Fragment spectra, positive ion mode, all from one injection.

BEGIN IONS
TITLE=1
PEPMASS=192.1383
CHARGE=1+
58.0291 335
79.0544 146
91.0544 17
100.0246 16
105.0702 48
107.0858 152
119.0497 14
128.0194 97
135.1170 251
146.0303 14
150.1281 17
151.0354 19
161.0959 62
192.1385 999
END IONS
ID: Ion C12H18NO+, likely [M+H]+ of C12H17NO; structure open. Class: Benzene and substituted derivatives. Confidence 0.97. Elutes at 1017 s.
Structure candidates for C12H17NO [M+H]+, most likely first: 3,4-diethyl-N-methylbenzamide, CCc1ccc(C(=O)NC)cc1CC 0.08; 3,5-diethyl-N-methylbenzamide, CCc1cc(CC)cc(C(=O)NC)c1 0.06; none of these 0.86
Assigned peaks: 58.0291 C2H4NO+; 79.0544 C6H7+; 91.0544 C7H7+; 105.0702 C8H9+ loss of C4H9NO; 107.0858 C8H11+ loss of C4H7NO; 119.0497 C8H7O+ loss of C4H11N; 135.1170 C10H15+ loss of C2H3NO; 150.1281 C10H16N+ loss of C2H2O; 161.0959 C11H13O+ loss of CH5N; 192.1385 precursor

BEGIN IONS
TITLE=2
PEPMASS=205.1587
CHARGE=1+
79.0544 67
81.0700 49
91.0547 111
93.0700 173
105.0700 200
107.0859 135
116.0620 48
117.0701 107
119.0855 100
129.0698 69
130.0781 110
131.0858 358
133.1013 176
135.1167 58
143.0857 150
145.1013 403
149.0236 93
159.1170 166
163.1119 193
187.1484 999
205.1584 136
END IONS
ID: Ion formula C14H21O+; adduct and structure open. Confidence 1.00. Elutes at 1018 s.
Structure candidates for C14H22O2 [M+H-H2O]+, most likely first: 1-[3-(2-hydroxy-2-methylpropyl)phenyl]-2-methylpropan-2-ol, CC(C)(O)Cc1cccc(CC(C)(C)O)c1 0.06; 1-[4-(2-hydroxy-2-methylpropyl)phenyl]-2-methylpropan-2-ol, CC(C)(O)Cc1ccc(CC(C)(C)O)cc1 0.04; 1-[4-(1-hydroxy-2-methylpropyl)phenyl]-2-methylpropan-1-ol, CC(C)C(O)c1ccc(C(O)C(C)C)cc1 0.03; none of these 0.87
Assigned peaks: 79.0544 C6H7+; 81.0700 C6H9+; 91.0547 C7H7+; 93.0700 C7H9+; 105.0700 C8H9+; 107.0859 C8H11+ loss of C6H10O; 117.0701 C9H9+ loss of C5H12O; 119.0855 C9H11+ loss of C5H10O; 130.0781 C10H10+•; 131.0858 C10H11+ loss of C4H10O; 133.1013 C10H13+ loss of C4H8O; 135.1167 C10H15+ loss of C4H6O; 143.0857 C11H11+ loss of C3H10O; 145.1013 C11H13+ loss of C3H8O; 159.1170 C12H15+ loss of C2H6O; 163.1119 C11H15O+ loss of C3H6; 187.1484 C14H19+ loss of H2O; 205.1584 precursor

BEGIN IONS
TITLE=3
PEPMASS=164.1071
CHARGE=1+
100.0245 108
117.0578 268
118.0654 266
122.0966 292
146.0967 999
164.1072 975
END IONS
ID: Ion C10H14NO+, likely [M+H]+ of C10H13NO; structure open. Confidence 0.98. Elutes at 1020 s.
Assigned peaks: 117.0578 C8H7N+•; 118.0654 C8H8N+ loss of C2H6O; 122.0966 C8H12N+ loss of C2H2O; 146.0967 C10H12N+ loss of H2O; 164.1072 precursor

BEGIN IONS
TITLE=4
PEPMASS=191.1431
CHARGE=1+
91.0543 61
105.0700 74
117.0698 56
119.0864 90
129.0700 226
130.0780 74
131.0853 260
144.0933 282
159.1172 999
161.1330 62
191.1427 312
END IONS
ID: Ion formula C13H19O+; adduct and structure open. Class: Benzene and substituted derivatives. Confidence 1.00. Elutes at 1021 s.
Assigned peaks: 91.0543 C7H7+; 105.0700 C8H9+ loss of C5H10O; 117.0698 C9H9+ loss of C4H10O; 119.0864 C9H11+ loss of C4H8O; 129.0700 C10H9+ loss of C3H10O; 131.0853 C10H11+ loss of C3H8O; 144.0933 C11H12+•; 159.1172 C12H15+ loss of CH4O; 161.1330 C12H17+ loss of CH2O; 191.1427 precursor

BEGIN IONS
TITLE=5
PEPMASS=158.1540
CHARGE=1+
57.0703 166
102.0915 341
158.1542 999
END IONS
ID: Ion C9H20NO+, likely [M+H]+ of C9H19NO; structure open. Confidence 0.94. Elutes at 1026 s.
Structure candidates for C9H19NO [M+H]+, most likely first: N-tert-butyl-2,2-dimethylpropanamide, CC(C)(C)NC(=O)C(C)(C)C 0.15; none of these 0.85
Assigned peaks: 57.0703 C4H9+; 102.0915 C5H12NO+ loss of C4H8; 158.1542 precursor

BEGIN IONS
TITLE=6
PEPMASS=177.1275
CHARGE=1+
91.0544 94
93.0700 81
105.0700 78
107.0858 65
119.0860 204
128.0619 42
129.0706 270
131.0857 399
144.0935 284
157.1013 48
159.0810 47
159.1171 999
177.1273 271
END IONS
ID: Ion formula C12H17O+; adduct and structure open. Confidence 1.00. Elutes at 1026 s.
Assigned peaks: 91.0544 C7H7+ loss of C5H10O; 93.0700 C7H9+ loss of C5H8O; 105.0700 C8H9+ loss of C4H8O; 107.0858 C8H11+ loss of C4H6O; 119.0860 C9H11+ loss of C3H6O; 129.0706 C10H9+ loss of C2H8O; 131.0857 C10H11+ loss of C2H6O; 144.0935 C11H12+•; 159.1171 C12H15+ loss of H2O; 177.1273 precursor

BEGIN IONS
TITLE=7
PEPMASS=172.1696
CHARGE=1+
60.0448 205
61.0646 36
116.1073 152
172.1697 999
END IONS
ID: Ion C10H22NO+, likely [M+H]+ of C10H21NO; structure open. Confidence 0.96. Elutes at 1027 s.
Assigned peaks: 60.0448 C2H6NO+; 61.0646 C3H9O+; 116.1073 C6H14NO+ loss of C4H8; 172.1697 precursor

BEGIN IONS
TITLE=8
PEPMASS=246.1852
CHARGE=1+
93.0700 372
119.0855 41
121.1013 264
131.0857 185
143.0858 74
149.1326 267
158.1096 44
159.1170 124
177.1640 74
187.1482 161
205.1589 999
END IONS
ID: Ion formula C16H24NO+; adduct and structure open. Confidence 0.93. Elutes at 1030 s.
Assigned peaks: 93.0700 C7H9+; 119.0855 C9H11+; 121.1013 C9H13+; 131.0857 C10H11+; 143.0858 C11H11+; 149.1326 C11H17+ loss of C5H7NO; 159.1170 C12H15+ loss of C4H9NO; 177.1640 C13H21+ loss of C3H3NO; 187.1482 C14H19+ loss of C2H5NO; 205.1589 C14H21O+ loss of C2H3N

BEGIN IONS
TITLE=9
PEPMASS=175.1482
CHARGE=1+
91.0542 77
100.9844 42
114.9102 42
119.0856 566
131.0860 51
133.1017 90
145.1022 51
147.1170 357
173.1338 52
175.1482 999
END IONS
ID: Ion formula C13H19+; adduct and structure open. Confidence 1.00. Elutes at 1031 s.
Assigned peaks: 91.0542 C7H7+ loss of C6H12; 119.0856 C9H11+ loss of C4H8; 131.0860 C10H11+ loss of C3H8; 133.1017 C10H13+ loss of C3H6; 145.1022 C11H13+ loss of C2H6; 147.1170 C11H15+ loss of C2H4; 175.1482 precursor

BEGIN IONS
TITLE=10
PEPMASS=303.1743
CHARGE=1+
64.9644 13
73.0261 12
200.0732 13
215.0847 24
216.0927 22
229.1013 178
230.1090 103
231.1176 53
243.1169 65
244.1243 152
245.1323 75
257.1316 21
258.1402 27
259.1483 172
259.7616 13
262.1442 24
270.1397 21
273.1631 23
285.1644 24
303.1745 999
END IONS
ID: Ion formula C22H23O+; adduct and structure open. Confidence 0.98. Elutes at 1032 s.
Assigned peaks: 216.0927 C17H12+•; 229.1013 C18H13+ loss of C4H10O; 230.1090 C18H14+•; 231.1176 C18H15+ loss of C4H8O; 243.1169 C19H15+ loss of C3H8O; 244.1243 C19H16+•; 245.1323 C19H17+ loss of C3H6O; 258.1402 C20H18+•; 259.1483 C20H19+ loss of C2H4O; 270.1397 C21H18+•; 285.1644 C22H21+ loss of H2O; 303.1745 precursor

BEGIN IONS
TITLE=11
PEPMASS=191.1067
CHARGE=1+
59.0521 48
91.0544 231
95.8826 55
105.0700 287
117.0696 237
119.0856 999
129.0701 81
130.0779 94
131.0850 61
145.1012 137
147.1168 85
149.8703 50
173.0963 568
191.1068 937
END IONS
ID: Ion formula C12H15O2+; adduct and structure open. Confidence 1.00. Elutes at 1033 s.
Assigned peaks: 91.0544 C7H7+; 105.0700 C8H9+ loss of C4H6O2; 117.0696 C9H9+ loss of C3H6O2; 119.0856 C9H11+ loss of C3H4O2; 129.0701 C10H9+ loss of C2H6O2; 131.0850 C10H11+ loss of C2H4O2; 145.1012 C11H13+ loss of CH2O2; 147.1168 C11H15+ loss of CO2; 173.0963 C12H13O+ loss of H2O; 191.1068 precursor

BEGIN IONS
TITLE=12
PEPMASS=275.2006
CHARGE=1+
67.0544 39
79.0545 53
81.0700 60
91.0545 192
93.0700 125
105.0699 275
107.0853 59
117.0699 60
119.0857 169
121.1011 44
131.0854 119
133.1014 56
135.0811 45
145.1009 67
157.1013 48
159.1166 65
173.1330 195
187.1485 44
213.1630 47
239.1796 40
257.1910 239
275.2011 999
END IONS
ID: Ion formula C18H27O2+; adduct and structure open. Confidence 1.00. Elutes at 1035 s.
Assigned peaks: 67.0544 C5H7+; 79.0545 C6H7+; 81.0700 C6H9+; 91.0545 C7H7+; 93.0700 C7H9+; 105.0699 C8H9+; 107.0853 C8H11+; 117.0699 C9H9+; 119.0857 C9H11+; 121.1011 C9H13+; 131.0854 C10H11+; 133.1014 C10H13+; 135.0811 C9H11O+; 145.1009 C11H13+; 157.1013 C12H13+; 159.1166 C12H15+; 173.1330 C13H17+; 187.1485 C14H19+ loss of C4H8O2; 239.1796 C18H23+ loss of 2 H2O; 257.1910 C18H25O+ loss of H2O; 275.2011 precursor

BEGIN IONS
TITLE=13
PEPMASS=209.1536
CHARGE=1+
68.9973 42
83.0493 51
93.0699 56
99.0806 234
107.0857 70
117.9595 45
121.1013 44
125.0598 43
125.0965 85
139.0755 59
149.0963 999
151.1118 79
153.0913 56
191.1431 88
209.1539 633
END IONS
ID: Ion formula C13H21O2+; adduct and structure open. Confidence 1.00. Elutes at 1037 s.
Assigned peaks: 68.9973 C3HO2+; 83.0493 C5H7O+; 93.0699 C7H9+; 99.0806 C6H11O+; 107.0857 C8H11+; 121.1013 C9H13+ loss of C4H8O2; 125.0598 C7H9O2+ loss of C6H12; 125.0965 C8H13O+ loss of C5H8O; 139.0755 C8H11O2+ loss of C5H10; 149.0963 C10H13O+ loss of C3H8O; 151.1118 C10H15O+ loss of C3H6O; 153.0913 C9H13O2+ loss of C4H8; 191.1431 C13H19O+ loss of H2O; 209.1539 precursor

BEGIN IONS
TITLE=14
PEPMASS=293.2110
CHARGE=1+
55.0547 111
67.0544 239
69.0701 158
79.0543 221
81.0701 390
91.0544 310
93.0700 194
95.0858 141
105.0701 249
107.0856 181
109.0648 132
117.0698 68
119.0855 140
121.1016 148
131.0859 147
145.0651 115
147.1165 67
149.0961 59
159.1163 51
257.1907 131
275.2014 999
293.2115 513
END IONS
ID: Ion formula C18H29O3+; adduct and structure open. Class: Fatty Acyls. Confidence 1.00. Elutes at 1038 s.
Assigned peaks: 55.0547 C4H7+; 67.0544 C5H7+; 69.0701 C5H9+; 79.0543 C6H7+; 81.0701 C6H9+; 91.0544 C7H7+; 93.0700 C7H9+; 95.0858 C7H11+; 105.0701 C8H9+; 107.0856 C8H11+; 109.0648 C7H9O+; 117.0698 C9H9+; 119.0855 C9H11+; 121.1016 C9H13+; 131.0859 C10H11+; 145.0651 C10H9O+; 147.1165 C11H15+; 149.0961 C10H13O+; 159.1163 C12H15+; 257.1907 C18H25O+ loss of 2 H2O; 275.2014 C18H27O2+ loss of H2O; 293.2115 precursor

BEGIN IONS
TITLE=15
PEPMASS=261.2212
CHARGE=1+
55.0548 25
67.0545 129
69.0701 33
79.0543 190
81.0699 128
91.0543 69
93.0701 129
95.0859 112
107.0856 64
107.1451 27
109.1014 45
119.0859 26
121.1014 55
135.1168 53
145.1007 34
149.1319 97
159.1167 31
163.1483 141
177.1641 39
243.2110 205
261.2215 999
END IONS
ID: Ion formula C18H29O+; adduct and structure open. Confidence 1.00. Elutes at 1041 s.
Assigned peaks: 55.0548 C4H7+; 67.0545 C5H7+; 69.0701 C5H9+; 79.0543 C6H7+; 81.0699 C6H9+; 91.0543 C7H7+; 93.0701 C7H9+; 95.0859 C7H11+; 107.0856 C8H11+; 109.1014 C8H13+; 119.0859 C9H11+; 121.1014 C9H13+; 135.1168 C10H15+; 145.1007 C11H13+; 149.1319 C11H17+; 159.1167 C12H15+; 163.1483 C12H19+ loss of C6H10O; 177.1641 C13H21+ loss of C5H8O; 243.2110 C18H27+ loss of H2O; 261.2215 precursor

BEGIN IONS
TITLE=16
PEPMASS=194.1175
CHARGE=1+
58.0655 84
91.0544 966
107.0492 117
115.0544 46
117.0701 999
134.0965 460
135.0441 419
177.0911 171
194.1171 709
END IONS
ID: Ion formula C11H16NO2+; adduct and structure open. Confidence 1.00. Elutes at 1042 s.
Assigned peaks: 58.0655 C3H8N+; 91.0544 C7H7+; 107.0492 C7H7O+ loss of C4H9NO; 115.0544 C9H7+ loss of C2H9NO2; 117.0701 C9H9+ loss of C2H7NO2; 134.0965 C9H12N+ loss of C2H4O2; 135.0441 C8H7O2+ loss of C3H9N; 177.0911 C11H13O2+ loss of NH3; 194.1171 precursor

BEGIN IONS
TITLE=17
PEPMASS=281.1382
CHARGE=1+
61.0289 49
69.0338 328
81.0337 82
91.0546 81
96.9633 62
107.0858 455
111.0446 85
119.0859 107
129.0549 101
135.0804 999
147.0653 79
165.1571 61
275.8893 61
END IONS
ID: Ion formula C15H21O5+; adduct and structure open. Confidence 0.99. Elutes at 1047 s.
Assigned peaks: 61.0289 C2H5O2+; 69.0338 C4H5O+; 81.0337 C5H5O+; 91.0546 C7H7+; 107.0858 C8H11+; 111.0446 C6H7O2+; 119.0859 C9H11+; 129.0549 C6H9O3+; 135.0804 C9H11O+; 147.0653 C6H11O4+

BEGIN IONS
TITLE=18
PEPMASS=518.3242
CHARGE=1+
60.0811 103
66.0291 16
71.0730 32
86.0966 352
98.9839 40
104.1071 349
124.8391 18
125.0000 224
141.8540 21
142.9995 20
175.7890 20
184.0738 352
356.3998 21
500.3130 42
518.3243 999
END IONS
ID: lysophosphatidylcholine; LPC 18:3; C26H48NO7P; [M+H]+. Elutes at 1048 s.
Assigned peaks: 60.0811 C3H10N+; 86.0966 C5H12N+; 98.9839 H4O4P+; 104.1071 C5H14NO+; 125.0000 C2H6O4P+; 184.0738 C5H15NO4P+; 500.3130 C26H47NO6P+ loss of H2O; 518.3243 precursor

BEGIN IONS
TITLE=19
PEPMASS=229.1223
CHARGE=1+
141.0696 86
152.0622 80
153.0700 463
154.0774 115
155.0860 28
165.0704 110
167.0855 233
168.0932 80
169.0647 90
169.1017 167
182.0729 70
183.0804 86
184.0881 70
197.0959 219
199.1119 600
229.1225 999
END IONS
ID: Ion formula C15H17O2+; adduct and structure open. Confidence 1.00. Elutes at 1049 s.
Assigned peaks: 141.0696 C11H9+ loss of C4H8O2; 152.0622 C12H8+•; 153.0700 C12H9+ loss of C3H8O2; 154.0774 C12H10+•; 155.0860 C12H11+ loss of C3H6O2; 165.0704 C13H9+ loss of C2H8O2; 167.0855 C13H11+ loss of C2H6O2; 168.0932 C13H12+•; 169.0647 C12H9O+ loss of C3H8O; 169.1017 C13H13+ loss of C2H4O2; 182.0729 C13H10O+•; 183.0804 C13H11O+ loss of C2H6O; 184.0881 C13H12O+•; 197.0959 C14H13O+ loss of CH4O; 199.1119 C14H15O+ loss of CH2O; 229.1225 precursor

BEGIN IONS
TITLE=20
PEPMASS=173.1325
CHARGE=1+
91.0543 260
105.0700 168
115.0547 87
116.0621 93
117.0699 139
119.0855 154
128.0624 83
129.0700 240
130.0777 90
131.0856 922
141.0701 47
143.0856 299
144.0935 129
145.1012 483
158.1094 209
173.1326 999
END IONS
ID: Ion formula C13H17+; adduct and structure open. Confidence 1.00. Elutes at 1051 s.
Assigned peaks: 91.0543 C7H7+ loss of C6H10; 105.0700 C8H9+ loss of C5H8; 115.0547 C9H7+ loss of C4H10; 116.0621 C9H8+•; 117.0699 C9H9+ loss of C4H8; 119.0855 C9H11+ loss of C4H6; 129.0700 C10H9+ loss of C3H8; 131.0856 C10H11+ loss of C3H6; 143.0856 C11H11+ loss of C2H6; 144.0935 C11H12+•; 145.1012 C11H13+ loss of C2H4; 158.1094 C12H14+•; 173.1326 precursor

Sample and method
Sample origin: Camellia sinensis
Mass spectrometer: Thermo Q-Exactive Focus
Preparation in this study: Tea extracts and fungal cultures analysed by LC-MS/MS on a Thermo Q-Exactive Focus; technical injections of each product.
Time: 1 years storage
Material: dark tea leaves
Treatment: Fuzhuan brick tea
Factory: Hunan Yiyang Tea Factory Co. Ltd
Project: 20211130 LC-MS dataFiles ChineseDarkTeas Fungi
Keywords: Chinese dark teas, fungi
Repository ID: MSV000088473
